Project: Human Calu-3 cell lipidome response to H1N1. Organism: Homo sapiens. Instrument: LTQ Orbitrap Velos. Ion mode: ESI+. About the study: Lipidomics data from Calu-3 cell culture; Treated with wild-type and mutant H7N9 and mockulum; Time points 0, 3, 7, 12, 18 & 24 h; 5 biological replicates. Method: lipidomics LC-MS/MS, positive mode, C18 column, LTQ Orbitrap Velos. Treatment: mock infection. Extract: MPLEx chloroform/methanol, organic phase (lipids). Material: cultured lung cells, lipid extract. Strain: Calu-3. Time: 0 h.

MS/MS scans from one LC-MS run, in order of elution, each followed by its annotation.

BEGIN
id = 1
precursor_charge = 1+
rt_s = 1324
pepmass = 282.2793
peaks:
[95.086,8] C7H11+
[97.101,12] C7H13+
[111.117,10] C8H15+
[114.091,11] C6H12NO+
[128.107,8] C7H14NO+
[135.117,12] C10H15+
[149.132,10] C11H17+
[247.242,33] C18H31+
[265.252,27] C18H33O+
[282.279,100] C18H36NO+ (precursor)
END
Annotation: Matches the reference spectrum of FA 18:1 amide: C18H35NO, ion [M+H]+.

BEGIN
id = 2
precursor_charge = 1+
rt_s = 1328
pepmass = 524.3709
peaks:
[104.107,42] C5H14NO+
[184.073,100] C5H15NO4P+
[341.305,2]
[506.360,9] C26H53NO6P+
[524.370,17] C26H55NO7P+ (precursor)
END
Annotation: Fragments are those of a lysophosphatidylcholine. Mass fits LPC 18:0, C26H54NO7P, as [M+H]+.

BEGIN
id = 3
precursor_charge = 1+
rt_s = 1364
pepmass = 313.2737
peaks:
[95.086,27] C7H11+
[97.101,8] C7H13+
[103.075,3] C5H11O2+
[109.101,19] C8H13+
[111.044,5] C6H7O2+
[123.117,9] C9H15+
[137.132,4] C10H17+
[239.236,4] C16H31O+
[257.247,17] C16H33O2+
[313.274,100] C19H37O3+ (precursor)
END
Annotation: Ion formula C19H37O3+; adduct and structure open.

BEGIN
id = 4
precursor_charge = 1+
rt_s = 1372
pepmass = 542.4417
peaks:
[187.096,77] C9H15O4+
[215.128,4]
[283.263,5] C18H35O2+
[311.294,100] C20H39O2+
[542.440,54] C31H60NO6+ (precursor)
END
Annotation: Level 4: C31H60NO6+.

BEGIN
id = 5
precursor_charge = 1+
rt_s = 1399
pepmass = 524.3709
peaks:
[104.107,42] C5H14NO+
[184.073,100] C5H15NO4P+
[258.109,2]
[341.304,2]
[469.117,4]
[506.359,8] C26H53NO6P+
[524.366,28] C26H55NO7P+ (precursor)
END
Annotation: Level 3: LPC 18:0 | C26H54NO7P | [M+H]+.

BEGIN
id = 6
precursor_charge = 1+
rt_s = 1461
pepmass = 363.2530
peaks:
[106.887,6]
[109.101,4] C8H13+
[118.991,3]
[121.019,3]
[121.100,4] C9H13+
[123.116,4] C9H15+
[149.023,100] C8H5O3+
[195.802,4]
[210.951,4]
[322.854,6]
END
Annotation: Likely formula C22H34O4 ([M+H]+, ion C22H35O4+).
Chance of each structure for C22H34O4 [M+H]+: Diheptyl phthalate, CCCCCCCOC(=O)c1ccccc1C(=O)OCCCCCCC 9%; 2-tetradecoxycarbonylbenzoic acid, CCCCCCCCCCCCCCOC(=O)c1ccccc1C(=O)O 5%; Diisoheptyl phthalate, CC(C)CCCCOC(=O)c1ccccc1C(=O)OCCCCC(C)C 4%; not listed 82%

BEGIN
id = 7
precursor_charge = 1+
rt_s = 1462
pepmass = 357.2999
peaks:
[95.085,16] C7H11+
[115.039,100] C5H7O3+
[121.101,16] C9H13+
[135.117,15] C10H15+
[227.924,21]
[265.941,11]
[267.968,16]
[287.006,31]
[296.294,21]
[316.858,55]
END
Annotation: Likely formula C21H40O4 ([M+H]+, ion C21H41O4+).

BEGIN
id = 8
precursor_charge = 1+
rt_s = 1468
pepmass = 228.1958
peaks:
[95.086,52] C7H11+
[97.101,21] C7H13+
[109.101,51] C8H13+
[119.085,14] C9H11+
[133.101,18] C10H13+
[175.148,100] C13H19+
[193.158,56] C13H21O+
[210.185,50] C13H24NO+
[211.169,24] C13H23O2+
[228.196,50] C13H26NO2+ (precursor)
END
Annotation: Ion formula C13H26NO2+; adduct and structure open.

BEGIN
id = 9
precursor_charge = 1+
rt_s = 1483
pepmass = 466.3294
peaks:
[133.086,6]
[142.026,2]
[155.010,6] C3H8O5P+
[239.148,3]
[294.315,100] C20H40N+
[312.326,61] C20H42NO+
[392.292,16] C20H43NO4P+
[448.318,46] C23H47NO5P+
[466.328,66] C23H49NO6P+ (precursor)
END
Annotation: Likely formula C23H48NO6P ([M+H]+, ion C23H49NO6P+).

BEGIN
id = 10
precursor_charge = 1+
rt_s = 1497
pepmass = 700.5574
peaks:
[97.101,9] C7H13+
[111.117,6] C8H15+
[117.091,12] C6H13O2+
[125.132,2]
[131.070,4]
[133.086,100] C6H13O3+
[177.112,27] C8H17O4+
[184.073,5]
[221.138,4]
[517.385,5]
END
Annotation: Likely formula C36H74O11 ([M+NH4]+, ion C36H78NO11+). Likely class: Organooxygen compounds.
Chance of each structure for C36H74O11 [M+NH4]+: CCCCCCCCCCCCCCCCOCCOCCOCCOCCOCCOCCOCCOCCOCCOCCO 50%; not listed 50%

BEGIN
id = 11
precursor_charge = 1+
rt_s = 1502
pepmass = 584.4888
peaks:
[104.107,35]
[162.091,3]
[184.073,6]
[229.143,92] C12H21O4+
[311.294,100] C20H39O2+
[584.487,53] C34H66NO6+ (precursor)
END
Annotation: Level 4: C34H66NO6+.

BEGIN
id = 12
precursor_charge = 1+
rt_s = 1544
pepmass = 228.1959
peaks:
[95.086,55] C7H11+
[97.101,20] C7H13+
[109.101,52] C8H13+
[119.085,15] C9H11+
[133.101,19] C10H13+
[175.148,100] C13H19+
[193.158,56] C13H21O+
[210.185,48] C13H24NO+
[211.169,24] C13H23O2+
[228.196,49] C13H26NO2+ (precursor)
END
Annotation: Ion formula C13H26NO2+; adduct and structure open.

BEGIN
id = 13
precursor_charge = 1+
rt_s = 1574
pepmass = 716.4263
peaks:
[133.085,4]
[135.080,3]
[151.075,17] C9H11O2+
[184.073,100] C5H15NO4P+
[191.143,42] C13H19O+
[192.146,5]
[207.137,11] C13H19O2+
[330.962,4]
[510.093,3]
[511.088,7]
END
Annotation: Level 3: PC 32:9 | C40H62NO8P | [M+H]+.

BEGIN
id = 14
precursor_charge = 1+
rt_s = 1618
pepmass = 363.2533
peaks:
[109.101,7] C8H13+
[123.116,9] C9H15+
[149.023,100] C8H5O3+
[149.132,5] C11H17+
[151.988,4]
[322.852,16]
[339.692,5]
[345.319,6]
END
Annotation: Likely formula C22H34O4 ([M+H]+, ion C22H35O4+). Likely class: Benzene and substituted derivatives.
Chance of each structure for C22H34O4 [M+H]+: Diheptyl phthalate, CCCCCCCOC(=O)c1ccccc1C(=O)OCCCCCCC 9%; 2-tetradecoxycarbonylbenzoic acid, CCCCCCCCCCCCCCOC(=O)c1ccccc1C(=O)O 5%; Diisoheptyl phthalate, CC(C)CCCCOC(=O)c1ccccc1C(=O)OCCCCC(C)C 4%; not listed 82%

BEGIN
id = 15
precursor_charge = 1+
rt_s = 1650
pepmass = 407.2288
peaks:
[106.962,4] C2H3OS2+
[108.978,8] C2H5OS2+
[111.117,89] C8H15+
[136.972,100] C3H5O2S2+
[164.967,18] C4H5O3S2+
[182.978,26] C4H7O4S2+
[249.099,2]
[295.104,7] C12H23O4S2+
END
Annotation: Likely formula C20H38O4S2 ([M+H]+, ion C20H39O4S2+).
Chance of each structure for C20H38O4S2 [M+H]+: CCCCC(CC)COC(=O)CSSCC(=O)OCC(CC)CCCC 14%; CC(C)CCCCCOC(=O)CSSCC(=O)OCCCCCC(C)C 12%; octyl 2-[(2-octoxy-2-oxoethyl)disulfanyl]acetate, CCCCCCCCOC(=O)CSSCC(=O)OCCCCCCCC 6%; not listed 68%

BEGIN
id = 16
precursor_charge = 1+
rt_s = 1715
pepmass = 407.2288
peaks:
[92.983,2]
[106.962,5] C2H3OS2+
[108.978,9] C2H5OS2+
[111.117,77] C8H15+
[136.973,100] C3H5O2S2+
[164.967,14] C4H5O3S2+
[182.978,22] C4H7O4S2+
[295.100,3]
[301.181,4]
END
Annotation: Likely formula C20H38O4S2 ([M+H]+, ion C20H39O4S2+).
Chance of each structure for C20H38O4S2 [M+H]+: CCCCC(CC)COC(=O)CSSCC(=O)OCC(CC)CCCC 14%; CC(C)CCCCCOC(=O)CSSCC(=O)OCCCCCC(C)C 12%; octyl 2-[(2-octoxy-2-oxoethyl)disulfanyl]acetate, CCCCCCCCOC(=O)CSSCC(=O)OCCCCCCCC 6%; not listed 68%

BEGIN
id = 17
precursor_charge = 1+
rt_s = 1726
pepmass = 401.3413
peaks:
[95.086,4] C7H11+
[97.065,12] C6H9O+
[177.127,17] C12H17O+
[257.190,5] C18H25O+
[271.205,5] C19H27O+
[311.294,26]
[312.298,13]
[365.320,12] C27H41+
[383.330,52] C27H43O+
[401.341,100] C27H45O2+ (precursor)
END
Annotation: Formula C27H44O2, ion [M+H]+. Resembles 7-alpha-hydroxy-4-cholesten-3-one (CC(C)CCCC(C)C1CCC2C3C(O)CC4=CC(=O)CCC4(C)C3CCC12C) but not peak for peak; possibly an isomer. The isomer 7alpha-Hydroxy-4-cholesten-3-one (CC(C)CCCC(C)C1CCC2C3C(O)C=C4CC(=O)CCC4(C)C3CCC12C) fits about as well.

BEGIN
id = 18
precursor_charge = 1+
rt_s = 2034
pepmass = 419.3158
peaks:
[147.021,10]
[147.117,27] C11H15+
[148.120,21]
[149.023,100] C8H5O3+
[149.124,15]
[229.002,23]
[230.005,15]
[231.007,30]
[362.095,7]
[363.103,21]
END
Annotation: Likely formula C26H42O4 ([M+H]+, ion C26H43O4+).
Chance of each structure for C26H42O4 [M+H]+: Diisononyl phthalate, CC(C)CCCCCCOC(=O)c1ccccc1C(=O)OCCCCCCC(C)C 30%; Octyl decyl phthalate, CCCCCCCCCCOC(=O)c1ccccc1C(=O)OCCCCCCCC 6%; Dinonyl phthalate, CCCCCCCCCOC(=O)c1ccccc1C(=O)OCCCCCCCCC 4%; Di(2-nonyl) phthalate, CCCCCCCC(C)OC(=O)c1ccccc1C(=O)OC(C)CCCCCCC 3%; not listed 57%

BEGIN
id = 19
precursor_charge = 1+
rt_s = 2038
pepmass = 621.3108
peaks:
[215.143,14] C15H19O+
[223.051,18] C11H12O3P+
[271.205,21] C19H27O+
[279.114,24] C15H20O3P+
[335.177,13] C19H28O3P+
[433.154,27] C19H31O7P2+
[453.123,19] C21H27O7P2+
[509.185,42] C25H35O7P2+
[565.246,5] C29H43O7P2+
[621.309,100] C33H51O7P2+ (precursor)
END
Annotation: Likely formula C33H50O7P2 ([M+H]+, ion C33H51O7P2+).
Chance of each structure for C33H50O7P2 [M+H]+: CC(C)(C)c1ccc(OP2OCC3(CO2)COP(=O)(Oc2ccc(C(C)(C)C)cc2C(C)(C)C)OC3)c(C(C)(C)C)c1 30%; CC(C)(C)c1ccc(OP2(=O)OCC3(CO2)COP(=O)(c2ccc(C(C)(C)C)cc2C(C)(C)C)OC3)c(C(C)(C)C)c1 (in silico) 4%; not listed 66%

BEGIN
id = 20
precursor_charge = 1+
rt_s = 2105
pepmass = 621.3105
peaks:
[215.143,12] C15H19O+
[223.051,15] C11H12O3P+
[271.205,23] C19H27O+
[279.114,22] C15H20O3P+
[335.177,13] C19H28O3P+
[377.091,5] C15H23O7P2+
[433.154,27] C19H31O7P2+
[453.122,16] C21H27O7P2+
[509.185,36] C25H35O7P2+
[621.309,100] C33H51O7P2+ (precursor)
END
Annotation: Likely formula C33H50O7P2 ([M+H]+, ion C33H51O7P2+).
Chance of each structure for C33H50O7P2 [M+H]+: CC(C)(C)c1ccc(OP2OCC3(CO2)COP(=O)(Oc2ccc(C(C)(C)C)cc2C(C)(C)C)OC3)c(C(C)(C)C)c1 30%; CC(C)(C)c1ccc(OP2(=O)OCC3(CO2)COP(=O)(c2ccc(C(C)(C)C)cc2C(C)(C)C)OC3)c(C(C)(C)C)c1 (in silico) 4%; not listed 66%

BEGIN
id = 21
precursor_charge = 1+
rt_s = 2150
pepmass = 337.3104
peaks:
[93.070,16] C7H9+
[95.086,81] C7H11+
[97.101,53] C7H13+
[109.101,56] C8H13+
[111.117,17] C8H15+
[121.101,24] C9H13+
[123.117,27] C9H15+
[133.101,16] C10H13+
[135.117,15] C10H15+
[337.310,100] C22H41O2+ (precursor)
END
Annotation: Likely formula C22H40O2 ([M+H]+, ion C22H41O2+).

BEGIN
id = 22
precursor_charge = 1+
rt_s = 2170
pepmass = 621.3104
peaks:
[223.051,9] C11H12O3P+
[271.205,14] C19H27O+
[279.114,11] C15H20O3P+
[335.177,9] C19H28O3P+
[377.091,7] C15H23O7P2+
[433.153,18] C19H31O7P2+
[453.122,11] C21H27O7P2+
[509.185,24] C25H35O7P2+
[565.247,7] C29H43O7P2+
[621.309,100] C33H51O7P2+ (precursor)
END
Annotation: Likely formula C33H50O7P2 ([M+H]+, ion C33H51O7P2+).
Chance of each structure for C33H50O7P2 [M+H]+: CC(C)(C)c1ccc(OP2OCC3(CO2)COP(=O)(Oc2ccc(C(C)(C)C)cc2C(C)(C)C)OC3)c(C(C)(C)C)c1 30%; CC(C)(C)c1ccc(OP2(=O)OCC3(CO2)COP(=O)(c2ccc(C(C)(C)C)cc2C(C)(C)C)OC3)c(C(C)(C)C)c1 (in silico) 4%; not listed 66%

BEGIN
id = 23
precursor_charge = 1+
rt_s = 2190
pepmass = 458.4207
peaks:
[98.097,4] C6H12N+
[116.107,8] C6H14NO+
[156.138,7] C9H18NO+
[174.149,88] C9H20NO2+
[325.310,45] C21H41O2+
[458.420,100] C27H56NO4+ (precursor)
END
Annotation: Ion formula C27H56NO4+; adduct and structure open. Likely class: Fatty Acyls.

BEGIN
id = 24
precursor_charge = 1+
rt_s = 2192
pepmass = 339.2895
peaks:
[95.086,6] C7H11+
[97.101,5] C7H13+
[109.101,6] C8H13+
[121.101,7] C9H13+
[135.117,6] C10H15+
[149.132,4] C11H17+
[247.241,3] C18H31+
[265.252,5] C18H33O+
[304.308,4]
[339.289,100] C21H39O3+ (precursor)
END
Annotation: Ion formula C21H39O3+; adduct and structure open.

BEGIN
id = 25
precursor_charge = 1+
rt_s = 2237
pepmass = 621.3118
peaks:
[215.143,9] C15H19O+
[223.052,10] C11H12O3P+
[271.205,19] C19H27O+
[279.114,14] C15H20O3P+
[335.177,12] C19H28O3P+
[377.091,4] C15H23O7P2+
[433.154,26] C19H31O7P2+
[453.122,11] C21H27O7P2+
[509.185,22] C25H35O7P2+
[621.310,100] C33H51O7P2+ (precursor)
END
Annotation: Likely formula C33H50O7P2 ([M+H]+, ion C33H51O7P2+).
Chance of each structure for C33H50O7P2 [M+H]+: CC(C)(C)c1ccc(OP2OCC3(CO2)COP(=O)(Oc2ccc(C(C)(C)C)cc2C(C)(C)C)OC3)c(C(C)(C)C)c1 30%; CC(C)(C)c1ccc(OP2(=O)OCC3(CO2)COP(=O)(c2ccc(C(C)(C)C)cc2C(C)(C)C)OC3)c(C(C)(C)C)c1 (in silico) 4%; not listed 66%

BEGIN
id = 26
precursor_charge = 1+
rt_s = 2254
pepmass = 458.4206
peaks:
[156.138,7] C9H18NO+
[174.149,32] C9H20NO2+
[325.310,100] C21H41O2+
[440.410,4]
[458.420,74] C27H56NO4+ (precursor)
END
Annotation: Likely formula C27H55NO4 ([M+H]+, ion C27H56NO4+).
Chance of each structure for C27H55NO4 [M+H]+: CCCCCCCCCCCCCCCCCC(=O)OC(C)CN(CC(C)O)CC(C)O (in silico) 10%; not listed 90%

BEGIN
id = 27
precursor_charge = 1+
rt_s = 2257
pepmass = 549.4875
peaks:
[95.086,50] C7H11+
[97.101,19] C7H13+
[109.101,32] C8H13+
[111.117,13] C8H15+
[121.101,18] C9H13+
[123.117,18] C9H15+
[135.117,19] C10H15+
[137.132,11] C10H17+
[211.205,13] C14H27O+
[549.487,100] C35H65O4+ (precursor)
END
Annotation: Ion formula C35H65O4+; adduct and structure open.

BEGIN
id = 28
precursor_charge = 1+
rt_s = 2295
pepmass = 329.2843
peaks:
[91.054,36] C7H7+
[105.070,68] C8H9+
[107.049,31] C7H7O+
[117.070,28] C9H9+
[129.070,21] C10H9+
[131.086,13] C10H11+
[133.065,100] C9H9O+
[143.085,39] C11H11+
[145.101,15] C11H13+
[157.101,18] C12H13+
END
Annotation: Ion formula C23H37O+; adduct and structure open.

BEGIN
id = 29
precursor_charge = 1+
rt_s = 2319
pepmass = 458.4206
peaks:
[98.096,3]
[116.107,2]
[156.138,14] C9H18NO+
[174.149,100] C9H20NO2+
[325.310,69] C21H41O2+
[440.410,5] C27H54NO3+
[458.420,99] C27H56NO4+ (precursor)
END
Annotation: Likely formula C27H55NO4 ([M+H]+, ion C27H56NO4+). Likely class: Fatty Acyls.
Chance of each structure for C27H55NO4 [M+H]+: CCCCCCCCCCCCCCCCCC(=O)OC(C)CN(CC(C)O)CC(C)O (in silico) 10%; not listed 90%

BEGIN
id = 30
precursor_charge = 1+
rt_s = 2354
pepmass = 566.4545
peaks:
[104.107,100] C5H14NO+
[125.000,4] C2H6O4P+
[184.073,21] C5H15NO4P+
[566.454,31] C30H65NO6P+ (precursor)
END
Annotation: Ion formula C30H65NO6P+; adduct and structure open.

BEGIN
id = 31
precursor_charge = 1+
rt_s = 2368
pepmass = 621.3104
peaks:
[215.143,10] C15H19O+
[223.052,10] C11H12O3P+
[271.205,20] C19H27O+
[279.114,15] C15H20O3P+
[335.177,12] C19H28O3P+
[377.090,4] C15H23O7P2+
[433.153,26] C19H31O7P2+
[453.123,11] C21H27O7P2+
[509.185,25] C25H35O7P2+
[621.309,100] C33H51O7P2+ (precursor)
END
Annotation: Likely formula C33H50O7P2 ([M+H]+, ion C33H51O7P2+).
Chance of each structure for C33H50O7P2 [M+H]+: CC(C)(C)c1ccc(OP2OCC3(CO2)COP(=O)(Oc2ccc(C(C)(C)C)cc2C(C)(C)C)OC3)c(C(C)(C)C)c1 30%; CC(C)(C)c1ccc(OP2(=O)OCC3(CO2)COP(=O)(c2ccc(C(C)(C)C)cc2C(C)(C)C)OC3)c(C(C)(C)C)c1 (in silico) 4%; not listed 66%

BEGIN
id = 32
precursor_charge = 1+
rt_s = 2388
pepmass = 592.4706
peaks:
[104.107,100] C5H14NO+
[125.000,3]
[184.073,17] C5H15NO4P+
[592.470,38] C32H67NO6P+ (precursor)
END
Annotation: [M+H]+ of LPC O-24:1, C32H66NO6P.

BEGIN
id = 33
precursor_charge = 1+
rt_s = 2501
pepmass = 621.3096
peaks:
[147.117,6] C11H15+
[215.143,13] C15H19O+
[223.051,13] C11H12O3P+
[271.205,24] C19H27O+
[279.114,17] C15H20O3P+
[335.177,14] C19H28O3P+
[433.154,36] C19H31O7P2+
[453.122,12] C21H27O7P2+
[509.185,24] C25H35O7P2+
[621.308,100] C33H51O7P2+ (precursor)
END
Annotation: Likely formula C33H50O7P2 ([M+H]+, ion C33H51O7P2+).
Chance of each structure for C33H50O7P2 [M+H]+: CC(C)(C)c1ccc(OP2OCC3(CO2)COP(=O)(Oc2ccc(C(C)(C)C)cc2C(C)(C)C)OC3)c(C(C)(C)C)c1 30%; CC(C)(C)c1ccc(OP2(=O)OCC3(CO2)COP(=O)(c2ccc(C(C)(C)C)cc2C(C)(C)C)OC3)c(C(C)(C)C)c1 (in silico) 4%; not listed 66%

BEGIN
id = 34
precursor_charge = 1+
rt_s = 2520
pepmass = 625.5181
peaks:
[91.054,26] C7H7+
[93.070,23] C7H9+
[95.086,49] C7H11+
[109.101,28] C8H13+
[119.085,35] C9H11+
[121.101,30] C9H13+
[135.117,22] C10H15+
[203.179,23] C15H23+
[339.289,100] C21H39O3+
[625.518,44] C41H69O4+ (precursor)
END
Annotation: Likely formula C41H70O5 ([M+H-H2O]+, ion C41H69O4+). Likely class: Glycerolipids.

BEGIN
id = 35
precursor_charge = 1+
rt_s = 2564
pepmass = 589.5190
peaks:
[95.086,54] C7H11+
[97.101,30] C7H13+
[109.101,32] C8H13+
[111.117,19] C8H15+
[121.101,43] C9H13+
[135.117,40] C10H15+
[149.132,20] C11H17+
[251.237,23] C17H31O+
[265.252,22] C18H33O+
[589.518,100] C38H69O4+ (precursor)
END
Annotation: Ion formula C38H69O4+; adduct and structure open.

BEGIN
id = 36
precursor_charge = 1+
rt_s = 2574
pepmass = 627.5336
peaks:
[93.070,73] C7H9+
[95.086,100] C7H11+
[97.101,37] C7H13+
[107.086,53] C8H11+
[109.101,61] C8H13+
[121.101,81] C9H13+
[135.117,51] C10H15+
[149.132,28] C11H17+
[163.148,42] C12H19+
[627.533,92] C41H71O4+ (precursor)
END
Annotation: Likely formula C41H72O5 ([M+H-H2O]+, ion C41H71O4+).

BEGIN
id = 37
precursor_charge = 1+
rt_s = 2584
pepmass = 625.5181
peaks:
[91.054,48] C7H7+
[93.070,42] C7H9+
[95.086,82] C7H11+
[105.070,48] C8H9+
[109.101,44] C8H13+
[119.085,49] C9H11+
[131.086,29] C10H11+
[133.101,35] C10H13+
[145.101,30] C11H13+
[625.518,100] C41H69O4+ (precursor)
END
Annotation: Likely formula C41H70O5 ([M+H-H2O]+, ion C41H69O4+).

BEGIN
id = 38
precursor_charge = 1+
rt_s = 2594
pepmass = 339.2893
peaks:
[95.086,15] C7H11+
[97.101,10] C7H13+
[109.101,10] C8H13+
[111.117,5] C8H15+
[121.101,10] C9H13+
[123.117,4] C9H15+
[135.117,11] C10H15+
[149.132,7] C11H17+
[265.252,6] C18H33O+
[339.289,100] C21H39O3+ (precursor)
END
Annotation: Ion formula C21H39O3+; adduct and structure open.
